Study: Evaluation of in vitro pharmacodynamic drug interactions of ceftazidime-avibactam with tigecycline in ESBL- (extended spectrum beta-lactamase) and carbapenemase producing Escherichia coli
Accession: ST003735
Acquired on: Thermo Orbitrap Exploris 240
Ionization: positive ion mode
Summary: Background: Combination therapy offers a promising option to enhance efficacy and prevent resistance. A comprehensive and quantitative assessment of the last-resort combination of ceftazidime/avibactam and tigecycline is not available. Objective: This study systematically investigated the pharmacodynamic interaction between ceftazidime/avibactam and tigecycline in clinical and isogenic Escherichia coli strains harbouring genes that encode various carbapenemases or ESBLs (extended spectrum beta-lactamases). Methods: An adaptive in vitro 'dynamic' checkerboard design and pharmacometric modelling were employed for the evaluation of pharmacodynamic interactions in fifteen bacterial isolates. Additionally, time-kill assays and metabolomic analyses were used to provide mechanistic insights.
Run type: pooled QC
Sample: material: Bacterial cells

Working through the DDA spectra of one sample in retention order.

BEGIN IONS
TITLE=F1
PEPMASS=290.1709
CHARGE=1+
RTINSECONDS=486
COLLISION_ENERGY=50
72.0809 100 C4H10N+
74.0597 58 C3H8NO+
86.0970 48 C5H12N+
173.1281 45 C8H17N2O2+
END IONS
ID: C12H24N3O5+; most likely C12H23N3O5 as [M+H]+. No structure assigned. Confidence 1.00.

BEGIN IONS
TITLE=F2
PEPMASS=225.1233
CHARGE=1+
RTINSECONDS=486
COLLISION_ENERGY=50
69.0697 22 C5H9+
70.0650 34 C4H8N+
84.0446 57 C4H6NO+
86.0601 25 C4H8NO+
86.0964 73 C5H12N+
98.0602 66 C5H8NO+
111.0550 100 C5H7N2O+
128.0382 24
168.0710 23
197.1295 47
225.1232 39 C11H17N2O3+ (precursor)
END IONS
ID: Composition C11H17N2O3+; not identified further. Confidence 1.00.

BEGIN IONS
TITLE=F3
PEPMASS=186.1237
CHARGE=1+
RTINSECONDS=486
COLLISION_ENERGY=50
44.0578 3
67.0539 4 C5H7+
70.0650 100 C4H8N+
84.0806 20 C5H10N+
85.0395 78 C3H5N2O+
96.0811 6 C6H10N+ (loss of C2H6N2O2)
113.0346 41 C4H5N2O2+ (loss of C4H11N)
114.0421 5
141.1023 10 C7H13N2O+ (loss of CH3NO)
169.0971 54 C8H13N2O2+ (loss of NH3)
178.8721 4
186.1242 6 C8H16N3O2+ (precursor)
END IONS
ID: Composition C8H16N3O2+; not identified further. Confidence 1.00.
Chance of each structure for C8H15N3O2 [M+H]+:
NCCCCC1NC(=O)CNC1=O, p=0.23
none of these, p=0.77

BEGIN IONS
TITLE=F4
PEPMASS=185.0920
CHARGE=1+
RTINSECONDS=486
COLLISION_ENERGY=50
44.0495 27 C2H6N+
62.9215 8
70.0651 69 C4H8N+
72.0808 31 C4H10N+
86.0965 23 C5H12N+ (loss of C3HNO3)
88.0393 13 C3H6NO2+ (loss of C5H7NO)
157.0972 100 C7H13N2O2+ (loss of CO)
185.0921 37 C8H13N2O3+ (precursor)
END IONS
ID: Composition C8H13N2O3+; not identified further. Confidence 0.99.

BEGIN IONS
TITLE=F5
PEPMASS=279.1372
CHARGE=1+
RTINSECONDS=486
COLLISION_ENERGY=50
56.0495 23 C3H6N+
70.0652 31 C4H8N+
74.0235 68 C2H4NO2+
75.0267 41 C3H7S+
84.0442 19 C4H6NO+
86.0963 100 C5H12N+
87.1001 33
120.0809 25 C8H10N+
130.0500 15 C5H8NO3+
166.0533 35 C5H12NO3S+
167.0566 39
191.9109 13
END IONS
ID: C11H23N2O4S+; most likely C11H22N2O4S as [M+H]+. No structure assigned. Likely class: Carboxylic acids and derivatives. Confidence 0.99.

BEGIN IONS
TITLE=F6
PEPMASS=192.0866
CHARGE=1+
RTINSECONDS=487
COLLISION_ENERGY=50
53.9056 2
54.0337 3
56.0494 48 C3H6N+
57.0334 57 C3H5O+
68.0496 3
74.0599 5 C3H8NO+
86.0601 8 C4H8NO+
88.0393 57 C3H6NO2+
98.0604 3
100.0396 4
104.0706 25 C4H10NO2+ (loss of C3H4O3)
128.0709 3
146.0812 100 C6H12NO3+ (loss of CH2O2)
174.0765 4
192.0866 12 C7H14NO5+ (precursor)
END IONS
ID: C7H14NO5+; most likely C7H13NO5 as [M+H]+. No structure assigned. Likely class: Carboxylic acids and derivatives. Confidence 0.98.
Chance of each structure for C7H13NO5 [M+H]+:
CC1(C(=O)O)NC(CO)(CO)CO1, p=0.34
none of these, p=0.66

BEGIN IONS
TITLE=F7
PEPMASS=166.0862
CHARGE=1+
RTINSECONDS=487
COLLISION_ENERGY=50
56.0495 4
74.0237 9
75.0263 1
79.0541 2 C6H7+ (loss of C3H5NO2)
93.0700 3 C7H9+ (loss of C2H3NO2)
96.0527 1
103.0542 15 C8H7+ (loss of CH5NO2)
107.0493 2 C7H7O+ (loss of C2H5NO)
120.0526 1
120.0807 100 C8H10N+ (loss of CH2O2)
124.0476 2
131.0489 3 C9H7O+ (loss of H2O + NH3)
END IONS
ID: [M+H]+ of Phenylalanine (C9H11NO2); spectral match. c1(CC(N)C(=O)O)ccccc1. Class: Organic acids and derivatives / Carboxylic acids and derivatives.

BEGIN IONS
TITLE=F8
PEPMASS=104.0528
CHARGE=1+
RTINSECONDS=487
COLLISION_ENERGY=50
40.9712 4
56.0495 75 C3H6N+ (loss of CH4S)
58.0652 11 C3H8N+ (loss of CH2S)
61.0106 100 C2H5S+ (loss of C2H5N)
87.0441 7
END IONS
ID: Composition C4H10NS+; not identified further. May be an in-source fragment. Confidence 1.00.
